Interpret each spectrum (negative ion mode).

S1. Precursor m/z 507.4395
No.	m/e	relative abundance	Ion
1	88.088	1.8
2	93.107	2.1
3	244.985	2.1
4	328.989	2.0
5	403.314	2.3
6	425.467	2.3
7	445.439	27.6	C31H57O- loss of CH2O3
8	461.398	2.4	C30H53O3- loss of C2H6O
9	489.429	17.3	C32H57O3- loss of H2O
10	507.440	100.0	C32H59O4- (precursor)
Call: The ion is C32H59O4-. RT = 213 s CE 35.

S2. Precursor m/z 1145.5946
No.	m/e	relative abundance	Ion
1	116.071	5.7	C5H10NO2-
2	117.055	3.0
3	131.092	2.9
4	137.824	3.1
5	138.886	4.2
6	146.181	3.7
7	172.133	6.6	C9H18NO2-
8	188.092	27.8
9	216.123	91.8
10	227.102	4.4
11	244.176	3.9
12	263.957	4.1
13	387.211	27.1
14	407.849	5.1
15	445.959	5.1
16	558.299	9.8
17	586.331	23.2
18	757.421	24.0
19	928.509	67.2
20	956.540	100.0
21	1109.606	5.5
22	1145.594	47.9	C54H90ClN6O18- (precursor)
Call: C54H90ClN6O18-; most likely C54H90N6O18 as [M+Cl]-. No structure assigned. RT = 196 s CE 35.
Chance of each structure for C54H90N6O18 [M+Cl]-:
- valinomycin, CC1OC(=O)C(C(C)C)N=C(O)C(C(C)C)OC(=O)C(C(C)C)N=C(O)C(C)OC(=O)C(C(C)C)N=C(O)C(C(C)C)OC(=O)C(C(C)C)N=C(O)C(C)OC(=O)C(C(C)C)N=C(O)C(C(C)C)OC(=O)C(C(C)C)N=C1O 0.34
- CC1NC(=O)C(C(C)C)OC(=O)C(C(C)C)NC(=O)C(C(C)C)OC(=O)C(C)NC(=O)C(C(C)C)OC(=O)C(C(C)C)NC(=O)C(C(C)C)OC(=O)C(C)NC(=O)C(C(C)C)OC(=O)C(C(C)C)NC(=O)C(C(C)C)OC1=O (in silico) 0.09
- CC1OC(=O)C(C(C)C)NC(=O)C(C(C)C)NC(=O)C(C(C)C)OC(=O)C(C)OC(=O)C(C(C)C)NC(=O)C(C(C)C)OC(=O)C(C(C)C)NC(=O)C(C)OC(=O)C(C(C)C)NC(=O)C(C(C)C)OC(=O)C(C(C)C)NC1=O 0.08
- none of these 0.49

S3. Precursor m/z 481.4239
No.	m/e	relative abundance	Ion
1	419.423	41.6	C29H55O- loss of CH2O3
2	437.434	1.5
3	463.413	20.3	C30H55O3- loss of H2O
4	481.424	100.0	C30H57O4- (precursor)
Call: C30H57O4-; most likely C30H58O4 as [M-H]-. No structure assigned. RT = 204 s CE 35.

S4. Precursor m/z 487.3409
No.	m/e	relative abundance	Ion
1	121.065	12.6	C8H9O-
2	147.092	6.8
3	149.060	88.2	C9H9O2-
4	158.189	7.9
5	177.055	71.1	C10H9O3-
6	210.838	7.4
7	307.667	6.4
8	400.333	32.0
9	415.356	45.8	C28H47O2- loss of C2O3
10	443.351	36.8	C29H47O3- loss of CO2
11	487.341	100.0	C30H47O5- (precursor)
Call: C30H47O5-; most likely C30H48O5 as [M-H]-. No structure assigned. RT = 179 s CE 35.

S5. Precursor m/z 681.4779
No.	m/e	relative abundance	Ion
1	116.071	8.0	C5H10NO2-
2	126.055	1.2
3	168.113	6.0	C8H14N3O-
4	171.149	1.9
5	181.097	1.1
6	186.123	3.4
7	198.123	1.0
8	215.138	2.3
9	254.248	3.1
10	284.232	3.8
11	323.268	3.2
12	397.243	6.5	C19H33N4O5-
13	406.341	26.6	C24H44N3O2-
14	424.352	24.0	C24H46N3O3-
15	424.384	1.6
16	454.362	12.1	C25H48N3O4-
17	474.401	1.6
18	561.469	1.6
19	635.472	100.0	C35H63N4O6- loss of CH2O2
Call: The ion is C36H65N4O8-. RT = 192 s CE 35.

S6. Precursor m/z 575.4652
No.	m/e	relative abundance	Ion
1	73.039	1.3
2	159.965	1.7
3	172.137	1.4
4	211.863	1.3
5	258.909	1.4
6	306.237	1.5
7	310.365	1.2
8	321.261	1.4
9	324.948	1.4
10	370.813	1.7
11	394.047	1.4
12	403.357	1.6
13	432.335	1.6
14	513.465	3.2
15	531.476	100.0	C35H63O3- loss of CO2
16	557.456	2.3
17	575.466	43.3	C36H63O5- (precursor)
Call: The ion is C36H63O5-. RT = 193 s CE 35.

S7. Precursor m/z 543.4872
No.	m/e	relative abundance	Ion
1	144.868	1.0
2	252.971	1.0
3	289.894	1.0
4	480.573	1.1
5	497.482	2.3	C34H61N2- loss of CH2O2
6	499.497	9.1	C34H63N2- loss of CO2
7	525.476	21.6	C35H61N2O- loss of H2O
8	543.487	100.0	C35H63N2O2- (precursor)
Call: Level 4: C35H63N2O2-. RT = 210 s CE 35.

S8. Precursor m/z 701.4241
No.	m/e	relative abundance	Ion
1	104.851	1.9
2	154.810	1.2
3	178.897	1.3
4	205.160	2.5
5	277.181	27.1	C17H25O3-
6	347.223	14.6	C21H31O4-
7	391.979	1.2
8	395.243	3.6
9	437.255	18.0	C24H37O7-
10	477.176	1.2
11	503.180	1.2
12	536.565	1.4
13	561.235	1.3
14	655.359	2.8
15	655.423	100.0	C39H59O8- loss of CH2O2
Call: The ion is C40H61O10-. RT = 144 s CE 35.

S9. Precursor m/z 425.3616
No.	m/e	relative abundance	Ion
1	80.042	2.8
2	96.924	2.6
3	163.853	3.1
4	295.931	2.7
5	363.361	46.9	C25H47O- loss of CH2O3
6	407.351	18.6	C26H47O3- loss of H2O
7	416.357	3.1
8	425.361	100.0	C26H49O4- (precursor)
Call: The ion is C26H49O4-. RT = 159 s CE 35.

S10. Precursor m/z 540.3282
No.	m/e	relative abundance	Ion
1	87.870	4.7
2	88.076	5.2	C4H10NO-
3	92.923	5.2
4	98.904	5.9
5	104.942	6.8
6	255.232	100.0	C16H31O2-
7	480.308	98.7	C23H47NO7P- loss of C2H4O2
Call: LPC 16:0, C24H50NO7P, [M+HCOO]-; lysophosphatidylcholine by its class-specific fragments. Branching and the place of the chain on the backbone are not determined. RT = 146 s CE 35.

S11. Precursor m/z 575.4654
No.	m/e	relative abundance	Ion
1	75.105	3.6
2	77.002	4.1
3	80.936	4.5
4	383.374	4.1
5	497.257	3.7
6	513.466	10.0	C35H61O2- loss of CH2O3
7	531.475	22.8	C35H63O3- loss of CO2
8	557.459	21.6	C36H61O4- loss of H2O
9	575.466	100.0	C36H63O5- (precursor)
Call: C36H63O5-; most likely C36H64O5 as [M-H]-. No structure assigned. RT = 167 s CE 35.

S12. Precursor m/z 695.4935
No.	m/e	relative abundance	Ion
1	116.071	1.1
2	130.086	8.4	C6H12NO2-
3	151.086	1.2
4	168.113	5.3	C8H14N3O-
5	185.165	2.9
6	186.123	5.7	C8H16N3O2-
7	198.123	1.0
8	229.154	1.9
9	254.247	3.9
10	280.165	1.1
11	298.248	3.7
12	323.268	3.9
13	367.269	1.4
14	406.341	32.9	C24H44N3O2-
15	411.258	6.2	C20H35N4O5-
16	424.352	32.8	C24H46N3O3-
17	436.351	1.0
18	454.362	14.8	C25H48N3O4-
19	575.487	1.5
20	649.487	100.0	C36H65N4O6- loss of CH2O2
Call: The ion is C37H67N4O8-. RT = 201 s CE 35.

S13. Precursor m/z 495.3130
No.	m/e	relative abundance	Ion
1	79.957	1.3
2	114.068	0.6
3	149.060	1.7	C9H9O2-
4	165.055	1.9	C9H9O3-
5	229.016	35.5	C9H9O5S-
6	252.262	0.8
7	491.539	0.7
8	495.313	100.0	C28H47O5S- (precursor)
Call: The ion is C28H47O5S-. RT = 165 s CE 35.

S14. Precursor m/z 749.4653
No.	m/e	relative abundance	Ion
1	112.985	100.0	C2H2NaO4-
2	114.059	11.7
3	120.905	12.3
4	138.966	14.1	C3NaO5-
5	150.018	10.9
6	264.296	16.8
7	354.297	16.7
Call: The ion is C37H66N4NaO10-. This ion alone may not settle the call. RT = 190 s CE 35.

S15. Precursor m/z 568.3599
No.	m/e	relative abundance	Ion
1	165.942	10.4
2	170.087	9.2
3	181.846	9.0
4	233.846	8.9
5	283.263	100.0	C18H35O2-
6	299.025	35.4
7	300.025	35.6
8	355.805	9.4
9	368.874	8.2
10	385.012	8.9
11	508.338	80.6	C25H51NO7P- loss of C2H4O2
Call: Level 3: LPC 18:0 | C26H54NO7P | [M+HCOO]-. RT = 169 s CE 35.

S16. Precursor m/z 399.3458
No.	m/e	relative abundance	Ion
1	72.993	3.8	C2HO3-
2	75.008	8.6	C2H3O3-
3	78.012	1.6
4	120.093	1.5
5	151.147	1.8
6	171.185	1.8
7	321.316	2.0	C22H41O- loss of C2H6O3
8	323.329	3.5	C22H43O- loss of C2H4O3
9	353.341	2.4	C23H45O2- loss of CH2O2
10	357.941	1.7
11	364.073	1.7
12	397.182	1.8
13	399.346	100.0	C24H47O4- (precursor)
Call: The ion is C24H47O4-. RT = 202 s CE 35.

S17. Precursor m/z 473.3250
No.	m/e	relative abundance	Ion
1	72.980	3.1
2	103.901	3.3
3	111.055	3.4
4	121.065	7.5	C8H9O-
5	149.060	13.1	C9H9O2-
6	177.055	58.3	C10H9O3-
7	445.329	8.0	C28H45O4- loss of CO
8	448.431	4.1
9	473.325	100.0	C29H45O5- (precursor)
Call: C29H45O5-; most likely C29H46O5 as [M-H]-. No structure assigned. Class: Prenol lipids. RT = 190 s CE 35.
Chance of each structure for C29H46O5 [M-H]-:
- Cc1c(C)c2c(c(C=O)c1O)CCC(C)(CCCC(C)CCCC(C)CCCC(C)C(=O)O)O2 (in silico) 0.16
- Cc1c(O)c(C=O)c(C)c2c1CCC(C)(CCCC(C)CCCC(C)CCCC(C)C(=O)O)O2 (in silico) 0.04
- none of these 0.80

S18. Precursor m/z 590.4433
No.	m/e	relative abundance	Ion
1	333.208	2.0	C17H33O4S-
2	336.220	2.9	C16H34NO4S-
3	350.235	26.3	C17H36NO4S-
4	392.246	7.2	C19H38NO5S- loss of C13H26O
5	590.443	100.0	C32H64NO6S- (precursor)
Call: C32H64NO6S-; most likely C32H65NO6S as [M-H]-. No structure assigned. RT = 189 s CE 35.

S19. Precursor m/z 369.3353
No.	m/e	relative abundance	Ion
1	91.109	1.0
2	164.927	1.6
3	321.315	2.5	C22H41O- loss of CH4O2
4	323.330	45.0	C22H43O- loss of CH2O2
5	325.094	1.8
6	347.795	1.2
7	369.335	100.0	C23H45O3- (precursor)
Call: The ion is C23H45O3-. RT = 214 s CE 35.

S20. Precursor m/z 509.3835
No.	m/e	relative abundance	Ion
1	70.950	3.7
2	140.144	3.3
3	182.902	3.1
4	187.983	3.7
5	194.045	3.4
6	195.885	3.4
7	227.200	100.0	C14H27O2-
8	317.932	4.0
9	421.367	13.2	C27H49O3- loss of C3H4O3
10	463.378	6.3	C29H51O4- loss of CH2O2
Call: The ion is C30H53O6-. RT = 205 s CE 35.

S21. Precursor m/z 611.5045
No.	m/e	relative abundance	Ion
1	143.840	23.1
2	170.907	20.2
3	172.013	22.6
4	279.232	100.0	C18H31O2-
5	443.477	23.0
Call: The ion is C40H67O4-. RT = 154 s CE 35.

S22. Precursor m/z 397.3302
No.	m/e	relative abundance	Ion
1	68.897	6.1
2	140.920	6.1
3	155.884	6.0
4	260.871	14.8
5	333.071	16.2
6	335.331	50.9	C23H43O- loss of CH2O3
7	351.082	12.3
8	379.320	22.4	C24H43O3- loss of H2O
9	397.331	100.0	C24H45O4- (precursor)
Call: C24H45O4-; most likely C24H46O4 as [M-H]-. No structure assigned. Class: Fatty Acyls. RT = 140 s CE 35.

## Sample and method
Organism or sample type: Homo sapiens
Instrument: Obitrap ID-X Tribrid
Run details: decomposition stage: Skeletonised; time: 219 days post-mortem; clinical group: deceased body donor; method: HILIC, negative ESI, metabolomics; material: tibial bone
Dataset: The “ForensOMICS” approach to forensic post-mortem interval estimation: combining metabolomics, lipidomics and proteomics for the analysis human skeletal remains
